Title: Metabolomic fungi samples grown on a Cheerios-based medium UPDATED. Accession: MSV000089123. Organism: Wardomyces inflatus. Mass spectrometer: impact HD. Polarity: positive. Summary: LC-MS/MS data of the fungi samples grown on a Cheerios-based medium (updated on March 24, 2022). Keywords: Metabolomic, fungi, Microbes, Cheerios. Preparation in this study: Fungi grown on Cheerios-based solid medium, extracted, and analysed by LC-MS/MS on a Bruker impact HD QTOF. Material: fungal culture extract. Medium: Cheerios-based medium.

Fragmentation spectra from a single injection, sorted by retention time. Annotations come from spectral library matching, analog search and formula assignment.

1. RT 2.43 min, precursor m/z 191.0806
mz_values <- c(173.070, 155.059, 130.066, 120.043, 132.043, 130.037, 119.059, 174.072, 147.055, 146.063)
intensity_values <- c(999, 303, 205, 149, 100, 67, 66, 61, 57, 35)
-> 2-[(1S)-1-hydroxyethyl]-1H-quinazolin-4-one, C10H10N2O2, [M+H]+, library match (level 2). SMILES CC(O)c1nc(=O)c2ccccc2[nH]1.
Peak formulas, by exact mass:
  119.059 = C7H7N2+ loss of C3H4O2
  132.043 = C8H6NO+ loss of C2H5NO
  147.055 = C8H7N2O+ loss of C2H4O
  155.059 = C10H7N2+ loss of 2 H2O
  173.070 = C10H9N2O+ loss of H2O

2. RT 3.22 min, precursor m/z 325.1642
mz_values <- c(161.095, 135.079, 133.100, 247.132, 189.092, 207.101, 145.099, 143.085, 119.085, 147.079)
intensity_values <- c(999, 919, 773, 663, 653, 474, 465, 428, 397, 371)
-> Best ion formula, uncertain: C17H25O6+.
Peak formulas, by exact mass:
  119.085 = C9H11+
  133.100 = C10H13+
  135.079 = C9H11O+
  143.085 = C11H11+
  147.079 = C10H11O+
  161.095 = C11H13O+
  189.092 = C12H13O2+
  207.101 = C12H15O3+
  247.132 = C15H19O3+ loss of C2H6O3

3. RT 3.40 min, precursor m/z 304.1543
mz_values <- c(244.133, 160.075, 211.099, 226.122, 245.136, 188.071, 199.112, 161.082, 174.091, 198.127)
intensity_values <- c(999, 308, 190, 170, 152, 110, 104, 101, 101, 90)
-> Likely formula C17H21NO4 ([M+H]+, ion C17H22NO4+).
Peak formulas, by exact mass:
  160.075 = C10H10NO+
  161.082 = C10H11NO+•
  174.091 = C11H12NO+
  188.071 = C11H10NO2+
  198.127 = C14H16N+
  199.112 = C14H15O+
  211.099 = C14H13NO+•
  226.122 = C15H16NO+ loss of C2H6O3
  244.133 = C15H18NO2+ loss of C2H4O2

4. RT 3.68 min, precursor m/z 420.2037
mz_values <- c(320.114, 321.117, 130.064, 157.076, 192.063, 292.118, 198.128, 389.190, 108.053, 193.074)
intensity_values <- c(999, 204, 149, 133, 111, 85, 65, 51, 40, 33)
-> Likely formula C23H25N5O3 ([M+H]+, ion C23H26N5O3+).
Peak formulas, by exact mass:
  157.076 = C10H9N2+
  192.063 = C8H8N4O2+•
  198.128 = C14H16N+
  292.118 = C16H14N5O+
  320.114 = C17H14N5O2+
Structure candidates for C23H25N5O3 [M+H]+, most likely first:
  0.21 roquefortine F, C=CC(C)(C)C12CC3C(O)=NC(=Cc4c[nH]cn4)C(=O)N3C1N(OC)c1ccccc12
  0.17 Roquefortine I, C=CC(C)(C)C12CC3(OC)C(=O)NC(=Cc4cnc[nH]4)C(=O)N3C1Nc1ccccc12
  0.62 other

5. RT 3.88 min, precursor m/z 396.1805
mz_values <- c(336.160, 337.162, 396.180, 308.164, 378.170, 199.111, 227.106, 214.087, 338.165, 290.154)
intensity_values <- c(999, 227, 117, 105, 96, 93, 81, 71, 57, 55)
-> Best ion formula, uncertain: C23H26NO5+.
Peak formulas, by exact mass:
  199.111 = C14H15O+
  214.087 = C13H12NO2+
  227.106 = C15H15O2+
  290.154 = C20H20NO+
  308.164 = C20H22NO2+ loss of C3H4O3
  336.160 = C21H22NO3+ loss of C2H4O2
  378.170 = C23H24NO4+ loss of H2O
  396.180 = precursor

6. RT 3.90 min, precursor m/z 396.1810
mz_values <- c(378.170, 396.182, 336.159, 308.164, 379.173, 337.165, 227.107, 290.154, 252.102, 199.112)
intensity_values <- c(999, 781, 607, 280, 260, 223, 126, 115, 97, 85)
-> Likely formula C23H25NO5 ([M+H]+, ion C23H26NO5+).
Peak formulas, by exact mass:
  199.112 = C14H15O+
  227.107 = C15H15O2+
  252.102 = C16H14NO2+
  290.154 = C20H20NO+
  308.164 = C20H22NO2+ loss of C3H4O3
  336.159 = C21H22NO3+ loss of C2H4O2
  378.170 = C23H24NO4+ loss of H2O
  396.182 = precursor

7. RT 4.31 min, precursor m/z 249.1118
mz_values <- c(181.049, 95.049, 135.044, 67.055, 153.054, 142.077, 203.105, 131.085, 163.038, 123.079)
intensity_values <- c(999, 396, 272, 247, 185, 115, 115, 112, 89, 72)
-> Composition C14H17O4+; not identified further.
Peak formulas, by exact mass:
  67.055 = C5H7+
  95.049 = C6H7O+
  131.085 = C10H11+
  135.044 = C8H7O2+
  142.077 = C11H10+•
  153.054 = C8H9O3+ loss of C6H8O
  163.038 = C9H7O3+ loss of C5H10O
  181.049 = C9H9O4+ loss of C5H8
  203.105 = C13H15O2+ loss of CH2O2

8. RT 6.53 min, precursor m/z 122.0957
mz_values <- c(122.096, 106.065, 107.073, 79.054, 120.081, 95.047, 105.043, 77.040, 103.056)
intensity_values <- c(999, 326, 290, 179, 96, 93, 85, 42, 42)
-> Likely formula C8H11N ([M+H]+, ion C8H12N+).
Peak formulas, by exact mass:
  79.054 = C6H7+ loss of C2H5N
  106.065 = C7H8N+ loss of CH4
  107.073 = C7H9N+•
  122.096 = precursor
Structure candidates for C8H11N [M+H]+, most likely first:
  0.21 2,4,6-Trimethylpyridine, Cc1cc(C)nc(C)c1
  0.04 3,5-Xylidine, Cc1cc(C)cc(N)c1
  0.03 2,3-Xylidine, Cc1cccc(N)c1C
  0.03 2,4-Dimethylaniline, Cc1ccc(N)c(C)c1
  0.69 other

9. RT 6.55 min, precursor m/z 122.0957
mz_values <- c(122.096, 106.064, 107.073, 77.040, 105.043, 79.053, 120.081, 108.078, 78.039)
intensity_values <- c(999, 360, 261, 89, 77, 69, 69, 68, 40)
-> Likely formula C8H11N ([M+H]+, ion C8H12N+).
Peak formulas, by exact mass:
  79.053 = C6H7+ loss of C2H5N
  106.064 = C7H8N+ loss of CH4
  107.073 = C7H9N+•
  122.096 = precursor
Structure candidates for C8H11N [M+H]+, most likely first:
  0.21 2,4,6-Trimethylpyridine, Cc1cc(C)nc(C)c1
  0.04 3,5-Xylidine, Cc1cc(C)cc(N)c1
  0.03 2,3-Xylidine, Cc1cccc(N)c1C
  0.03 2,4-Dimethylaniline, Cc1ccc(N)c(C)c1
  0.69 other

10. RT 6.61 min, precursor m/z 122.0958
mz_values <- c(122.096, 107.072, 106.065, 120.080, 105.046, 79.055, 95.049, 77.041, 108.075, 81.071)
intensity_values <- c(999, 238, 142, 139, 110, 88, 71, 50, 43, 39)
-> Likely formula C8H11N ([M+H]+, ion C8H12N+).
Peak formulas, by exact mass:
  79.055 = C6H7+ loss of C2H5N
  106.065 = C7H8N+ loss of CH4
  107.072 = C7H9N+•
  122.096 = precursor
Structure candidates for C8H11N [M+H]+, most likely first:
  0.38 2,4,6-Trimethylpyridine, Cc1cc(C)nc(C)c1
  0.04 2,3,6-trimethylpyridine, Cc1ccc(C)c(C)n1
  0.58 other

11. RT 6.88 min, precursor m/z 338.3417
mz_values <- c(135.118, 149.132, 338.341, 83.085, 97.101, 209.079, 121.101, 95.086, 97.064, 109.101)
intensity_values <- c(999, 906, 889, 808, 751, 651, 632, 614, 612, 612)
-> Composition C22H44NO+; not identified further.
Peak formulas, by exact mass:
  83.085 = C6H11+
  95.086 = C7H11+
  97.064 = C6H9O+
  97.101 = C7H13+
  109.101 = C8H13+
  121.101 = C9H13+
  135.118 = C10H15+
  149.132 = C11H17+
  338.341 = precursor

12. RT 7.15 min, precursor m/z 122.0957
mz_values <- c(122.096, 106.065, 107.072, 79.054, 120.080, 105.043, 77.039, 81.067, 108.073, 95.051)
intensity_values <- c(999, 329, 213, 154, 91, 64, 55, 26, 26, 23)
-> Composition C8H12N+; not identified further.
Peak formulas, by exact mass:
  77.039 = C6H5+ loss of C2H7N
  79.054 = C6H7+ loss of C2H5N
  106.065 = C7H8N+ loss of CH4
  107.072 = C7H9N+•
  122.096 = precursor

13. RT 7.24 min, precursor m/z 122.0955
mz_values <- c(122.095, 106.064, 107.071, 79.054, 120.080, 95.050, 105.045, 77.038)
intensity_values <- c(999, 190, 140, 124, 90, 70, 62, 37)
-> Composition C8H12N+; not identified further.
Peak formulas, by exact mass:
  77.038 = C6H5+ loss of C2H7N
  79.054 = C6H7+ loss of C2H5N
  106.064 = C7H8N+ loss of CH4
  107.071 = C7H9N+•
  122.095 = precursor

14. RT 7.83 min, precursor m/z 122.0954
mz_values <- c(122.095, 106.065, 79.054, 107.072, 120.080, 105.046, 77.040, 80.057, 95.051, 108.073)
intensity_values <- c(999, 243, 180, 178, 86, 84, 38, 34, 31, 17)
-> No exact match. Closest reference: 3,5-Dimethylpyridine, Cc1cncc(C)c1 ([M+H]+ 108.0808), shifted by +14.0157 (+CH2). Ion C8H12N+, neutral C8H11N. Most simply one more CH2 (methylated form or homolog), position undetermined. The scaffold is a hypothesis.
Peak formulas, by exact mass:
  79.054 = C6H7+ loss of C2H5N
  106.065 = C7H8N+ loss of CH4
  107.072 = C7H9N+•
  122.095 = precursor

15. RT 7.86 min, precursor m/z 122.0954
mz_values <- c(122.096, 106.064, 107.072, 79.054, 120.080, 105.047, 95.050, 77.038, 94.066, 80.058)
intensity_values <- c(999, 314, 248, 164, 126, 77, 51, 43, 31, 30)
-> Composition C8H12N+; not identified further.
Peak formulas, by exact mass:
  77.038 = C6H5+ loss of C2H7N
  79.054 = C6H7+ loss of C2H5N
  106.064 = C7H8N+ loss of CH4
  107.072 = C7H9N+•
  122.096 = precursor

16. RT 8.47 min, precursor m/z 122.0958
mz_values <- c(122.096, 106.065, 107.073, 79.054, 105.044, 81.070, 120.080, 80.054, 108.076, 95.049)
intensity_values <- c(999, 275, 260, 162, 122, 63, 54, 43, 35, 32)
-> Composition C8H12N+; not identified further.
Peak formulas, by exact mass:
  79.054 = C6H7+ loss of C2H5N
  81.070 = C6H9+ loss of C2H3N
  106.065 = C7H8N+ loss of CH4
  107.073 = C7H9N+•
  122.096 = precursor

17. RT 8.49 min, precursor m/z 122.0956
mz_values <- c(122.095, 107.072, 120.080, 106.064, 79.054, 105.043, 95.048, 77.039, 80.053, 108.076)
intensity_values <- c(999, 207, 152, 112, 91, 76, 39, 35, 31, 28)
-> Composition C8H12N+; not identified further.
Peak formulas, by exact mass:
  77.039 = C6H5+ loss of C2H7N
  79.054 = C6H7+ loss of C2H5N
  106.064 = C7H8N+ loss of CH4
  107.072 = C7H9N+•
  122.095 = precursor

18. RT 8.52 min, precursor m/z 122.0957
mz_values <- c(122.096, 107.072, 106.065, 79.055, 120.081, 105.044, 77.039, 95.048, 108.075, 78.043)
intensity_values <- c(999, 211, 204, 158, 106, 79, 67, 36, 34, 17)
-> Composition C8H12N+; not identified further.
Peak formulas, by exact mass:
  77.039 = C6H5+ loss of C2H7N
  79.055 = C6H7+ loss of C2H5N
  106.065 = C7H8N+ loss of CH4
  107.072 = C7H9N+•
  122.096 = precursor

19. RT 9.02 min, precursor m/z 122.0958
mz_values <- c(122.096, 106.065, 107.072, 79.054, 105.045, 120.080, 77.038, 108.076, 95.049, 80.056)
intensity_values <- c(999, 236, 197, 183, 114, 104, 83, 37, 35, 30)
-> Composition C8H12N+; not identified further.
Peak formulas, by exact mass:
  77.038 = C6H5+ loss of C2H7N
  79.054 = C6H7+ loss of C2H5N
  106.065 = C7H8N+ loss of CH4
  107.072 = C7H9N+•
  122.096 = precursor

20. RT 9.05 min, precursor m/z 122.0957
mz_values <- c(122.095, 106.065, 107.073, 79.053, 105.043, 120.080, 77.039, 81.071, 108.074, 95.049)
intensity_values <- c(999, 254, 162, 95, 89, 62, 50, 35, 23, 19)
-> Composition C8H12N+; not identified further.
Peak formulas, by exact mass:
  77.039 = C6H5+ loss of C2H7N
  79.053 = C6H7+ loss of C2H5N
  81.071 = C6H9+ loss of C2H3N
  106.065 = C7H8N+ loss of CH4
  107.073 = C7H9N+•
  122.095 = precursor

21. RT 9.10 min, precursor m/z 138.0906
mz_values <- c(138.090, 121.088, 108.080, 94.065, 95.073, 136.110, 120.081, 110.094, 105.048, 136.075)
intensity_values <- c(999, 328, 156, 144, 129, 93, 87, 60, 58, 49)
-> Likely formula C8H11NO ([M+H]+, ion C8H12NO+).
Peak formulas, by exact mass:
  94.065 = C6H8N+ loss of C2H4O
  108.080 = C7H10N+ loss of CH2O
  120.081 = C8H10N+ loss of H2O
  121.088 = C8H11N+•
  138.090 = precursor

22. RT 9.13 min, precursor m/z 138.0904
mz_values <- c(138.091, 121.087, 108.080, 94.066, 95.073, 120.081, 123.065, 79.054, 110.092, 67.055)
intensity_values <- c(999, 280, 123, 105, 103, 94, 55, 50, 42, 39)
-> Likely formula C8H11NO ([M+H]+, ion C8H12NO+).
Peak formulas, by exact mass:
  79.054 = C6H7+ loss of C2H5NO
  94.066 = C6H8N+ loss of C2H4O
  108.080 = C7H10N+ loss of CH2O
  120.081 = C8H10N+ loss of H2O
  121.087 = C8H11N+•
  138.091 = precursor

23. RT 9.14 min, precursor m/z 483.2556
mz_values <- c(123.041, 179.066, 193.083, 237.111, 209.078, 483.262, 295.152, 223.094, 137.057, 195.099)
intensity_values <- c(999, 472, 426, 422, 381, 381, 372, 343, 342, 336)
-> No annotation.

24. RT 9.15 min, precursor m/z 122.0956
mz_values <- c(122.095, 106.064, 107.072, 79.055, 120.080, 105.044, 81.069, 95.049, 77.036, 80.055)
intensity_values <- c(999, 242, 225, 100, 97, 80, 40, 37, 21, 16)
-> Composition C8H12N+; not identified further.
Peak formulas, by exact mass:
  79.055 = C6H7+ loss of C2H5N
  81.069 = C6H9+ loss of C2H3N
  106.064 = C7H8N+ loss of CH4
  107.072 = C7H9N+•
  122.095 = precursor

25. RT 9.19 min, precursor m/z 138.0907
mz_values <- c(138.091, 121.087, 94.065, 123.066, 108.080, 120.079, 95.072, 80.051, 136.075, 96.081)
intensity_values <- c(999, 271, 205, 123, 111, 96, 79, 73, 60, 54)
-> Likely formula C8H11NO ([M+H]+, ion C8H12NO+).
Peak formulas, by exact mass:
  94.065 = C6H8N+ loss of C2H4O
  96.081 = C6H10N+ loss of C2H2O
  108.080 = C7H10N+ loss of CH2O
  121.087 = C8H11N+•
  138.091 = precursor
